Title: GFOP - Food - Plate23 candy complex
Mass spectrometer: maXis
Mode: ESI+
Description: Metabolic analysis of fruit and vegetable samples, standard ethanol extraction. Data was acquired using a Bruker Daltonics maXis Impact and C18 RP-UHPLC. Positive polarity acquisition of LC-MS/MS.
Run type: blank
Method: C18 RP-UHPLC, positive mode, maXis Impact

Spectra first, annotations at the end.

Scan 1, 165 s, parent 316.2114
strong (>30%): 102.0903 [C5H12NO+] 123.1148
medium (5-30%): 81.0693 [C6H9+] 115.0385 [C5H7O3+] 128.1076 316.2112 [precursor]
weak (<5%): 84.0823 103.0891 124.1188
Scan 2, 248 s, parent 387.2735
strong (>30%): 205.1314 [C10H18N2NaO+]
medium (5-30%): 178.1212 [C11H16NO+] 206.1338
weak (<5%): 202.1052
Scan 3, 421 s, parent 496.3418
strong (>30%): 184.0728 [C5H15NO4P+]
medium (5-30%): 104.1065 [C5H14NO+] 125.0001 [C2H6O4P+] 185.0736 313.2729 [C19H37O3+] 478.3252 [C24H49NO6P+ (loss of H2O)] 496.3383 [precursor]
weak (<5%): 86.0943 258.1073 314.2768
Scan 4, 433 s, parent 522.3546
strong (>30%): 184.0724 [C5H15NO4P+]
medium (5-30%): 104.1062 [C5H14NO+] 124.9999 [C2H6O4P+] 185.0750 339.2925 504.3434 [C26H51NO6P+ (loss of H2O)] 522.3544 [precursor]
weak (<5%): 86.0952
Scan 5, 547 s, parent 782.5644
strong (>30%): 184.0724
medium (5-30%): 146.9805 [C2H5NaO4P+] 577.5189 [C37H69O4+] 599.4999 723.4927 [C39H73NaO8P+ (loss of C3H9N)] 724.5048 782.5673 [precursor]
weak (<5%): 86.0964 185.0727 578.5220 600.5060 780.5400
Scan 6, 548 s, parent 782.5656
strong (>30%): 184.0727
medium (5-30%): 146.9813 [C2H5NaO4P+] 577.5181 599.4982 723.4933 [C39H73NaO8P+ (loss of C3H9N)] 782.5657
weak (<5%): 124.9994 185.0782 578.5185 600.5048 724.5013
Scan 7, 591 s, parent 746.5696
strong (>30%): 184.0737 [C5H15NO4P+] 605.5522 606.5563
medium (5-30%): 148.9969 239.2399 263.2386 301.2135 [C20H29O2+] 306.2795 [C20H36NO+] 308.2930 [C20H38NO+] 310.3060 341.3042 [C21H41O3+] 439.3831 495.4494 523.4780 573.4874 599.5048 [C39H67O4+] 600.4984 [C38H66NO4+] 601.5273 [C36H74O4P+] 602.5206 603.5363 [C39H71O4+] 604.5377 [C35H75NO4P+] 607.5613 621.4878 622.4936 623.4875 743.4547 744.4565
weak (<5%): 467.2587

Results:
1 (316.2114): C16H30NO5+; most likely C16H29NO5 as [M+H]+. No structure assigned. Likely class: Fatty Acyls.
Ranked candidates for C16H29NO5 [M+H]+: COC(=O)CCC(=O)OCCN1C(C)(C)CC(O)CC1(C)C (0.11); CC1(C)CC(OC(=O)CCCC(=O)O)CC(C)(C)N1CCO (in silico) (0.03); COC(=O)CCC(=O)OC1CC(C)(C)N(CCO)C(C)(C)C1 (in silico) (0.03); something else (0.83)
2 (387.2735): Composition C20H36N4NaO2+; not identified further.
3 (496.3418): Fragments are those of a lysophosphatidylcholine. Mass fits LPC 16:0, C24H50NO7P, as [M+H]+.
4 (522.3546): Lipid: LPC 18:1 (C26H52NO7P, [M+H]+). The chain is known only by its carbons and double bonds.
5 (782.5644): Composition C42H82NNaO8P+; not identified further.
6 (782.5656): Composition C42H82NNaO8P+; not identified further. Likely class: Glycerophospholipids.
7 (746.5696): Composition C41H81NO8P+; not identified further.
